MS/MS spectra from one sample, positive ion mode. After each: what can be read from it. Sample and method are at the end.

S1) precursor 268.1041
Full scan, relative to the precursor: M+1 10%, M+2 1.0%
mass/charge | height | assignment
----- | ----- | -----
55.0185 | 1 | 
57.0341 | 2 | 
71.0133 | 1 | 
92.0247 | 1 | 
109.0512 | 1 | 
119.0355 | 8 | C5H3N4+ (C5H11NO4 lost)
136.0620 | 100 | C5H6N5+ (C5H8O4 lost)
137.0459 | 5 | C5H5N4O+ (C5H9NO3 lost)
268.1043 | 26 | C10H14N5O4+ precursor
What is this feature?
The ion is C10H14N5O4+. Observed at 1.7 min. Energy setting: 57.

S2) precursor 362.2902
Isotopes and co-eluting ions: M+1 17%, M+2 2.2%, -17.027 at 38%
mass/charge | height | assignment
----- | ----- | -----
55.0548 | 7 | C4H7+
57.0705 | 11 | C4H9+
67.0548 | 18 | C5H7+
69.0703 | 12 | C5H9+
81.0703 | 21 | C6H9+
95.0857 | 18 | C7H11+
109.1016 | 7 | C8H13+
235.2039 | 8 | 
271.2272 | 22 | C16H31O3+ (C3H9NO2 lost)
327.2531 | 100 | C19H35O4+ (H2O + NH3 lost)
Best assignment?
Ion C19H40NO5+, likely [M+NH4]+ of C19H36O5; structure open. Observed at 0.4 min. Energy setting: 57.

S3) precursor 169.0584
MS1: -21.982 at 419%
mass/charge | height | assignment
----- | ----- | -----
70.0657 | 35 | C4H8N+ (CH2NNaO3 lost)
80.0500 | 13 | C5H6N+ (H4NNaO3 lost)
82.0654 | 14 | C5H8N+ (H2NNaO3 lost)
95.0607 | 12 | C5H7N2+ (H3NaO3 lost)
104.9837 | 10 | 
126.0921 | 18 | 
151.0870 | 15 | 
152.0318 | 24 | C5H7NNaO3+ (NH3 lost)
169.0585 | 100 | C5H10N2NaO3+ precursor
What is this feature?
Ion C5H10N2NaO3+, likely [M+Na]+ of C5H10N2O3; structure open. Observed at 1.3 min. Energy setting: 57.
Possible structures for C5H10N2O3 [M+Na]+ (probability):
- Glutamine, NC(=O)CCC(N)C(=O)O 37%
- 4-Ureido-butyric acid, NC(=O)NCCCC(=O)O 6%
- something else 57%

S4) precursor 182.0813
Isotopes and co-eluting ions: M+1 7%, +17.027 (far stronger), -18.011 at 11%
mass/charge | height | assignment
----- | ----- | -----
55.9459 | 7 | 
87.0443 | 6 | C4H7O2+ (C5H5NO lost)
91.0547 | 7 | C7H7+ (C2H5NO3 lost)
112.9665 | 5 | 
122.0602 | 11 | C7H8NO+ (C2H4O2 lost)
136.0759 | 15 | C8H10NO+ (CH2O2 lost)
140.0707 | 6 | C7H10NO2+ (C2H2O lost)
146.0600 | 9 | C9H8NO+ (2 H2O lost)
164.0707 | 62 | C9H10NO2+ (H2O lost)
182.0813 | 100 | C9H12NO3+ precursor
Annotation?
Ion C9H12NO3+, likely [M+H]+ of C9H11NO3; structure open. Observed at 1.0 min. Energy setting: 57.

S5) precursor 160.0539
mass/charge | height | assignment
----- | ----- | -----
58.9957 | 4 | C2H3S+ (C3H7N3O lost)
59.9908 | 5 | CH2NS+ (C4H8N2O lost)
61.0112 | 10 | C2H5S+ (C3H5N3O lost)
67.0296 | 5 | C3H3N2+ (C2H7NOS lost)
83.0609 | 25 | C4H7N2+ (CH3NOS lost)
86.0063 | 7 | C3H4NS+ (C2H6N2O lost)
115.0326 | 3 | C4H7N2S+ (CH3NO lost)
142.0434 | 4 | C5H8N3S+ (H2O lost)
143.0513 | 6 | 
160.0540 | 100 | C5H10N3OS+ precursor
What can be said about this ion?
Ion C5H10N3OS+, likely [M+H]+ of C5H9N3OS; structure open. Observed at 1.8 min. Energy setting: 57.
Possible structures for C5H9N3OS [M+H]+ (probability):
- N-(3-methyliminothiomorpholin-2-ylidene)hydroxylamine, CN=C1NCCSC1=NO 46%
- something else 54%

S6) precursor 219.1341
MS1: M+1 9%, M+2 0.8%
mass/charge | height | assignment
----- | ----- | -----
55.0549 | 13 | 
56.0501 | 3 | C3H6N+ (C6H13NO4 lost)
57.0580 | 4 | 
69.0705 | 11 | C5H9+ (C4H10N2O4 lost)
72.0814 | 81 | C4H10N+ (C5H9NO4 lost)
74.0607 | 3 | C3H8NO+ (C6H11NO3 lost)
86.0969 | 100 | C5H12N+ (C4H7NO4 lost)
120.0659 | 5 | C4H10NO3+ (C5H9NO lost)
201.1236 | 2 | 
219.1342 | 10 | C9H19N2O4+ precursor
Which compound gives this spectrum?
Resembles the [M+H]+ spectrum of gamma-Glutamyl-2-aminobutyric acid (CCC(NC(=O)CCC(N)C(=O)O)C(=O)O, m/z 233.1132); the precursor differs by +H2 -O. That gives C9H18N2O4 ([M+H]+). The formula is firmer than the structure. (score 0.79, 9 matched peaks). Observed at 2.6 min. Energy setting: 57.

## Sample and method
Mass spectrometer: Thermo Q Exactive HF hybrid Orbitrap
Medium: Brain Heart Infusion
Run type: medium control
Dose: 20 µM
Material: bacterial growth medium
Treatment: Ranitidinehydrochloride
Run details: sample source: bacterial growth media
Title: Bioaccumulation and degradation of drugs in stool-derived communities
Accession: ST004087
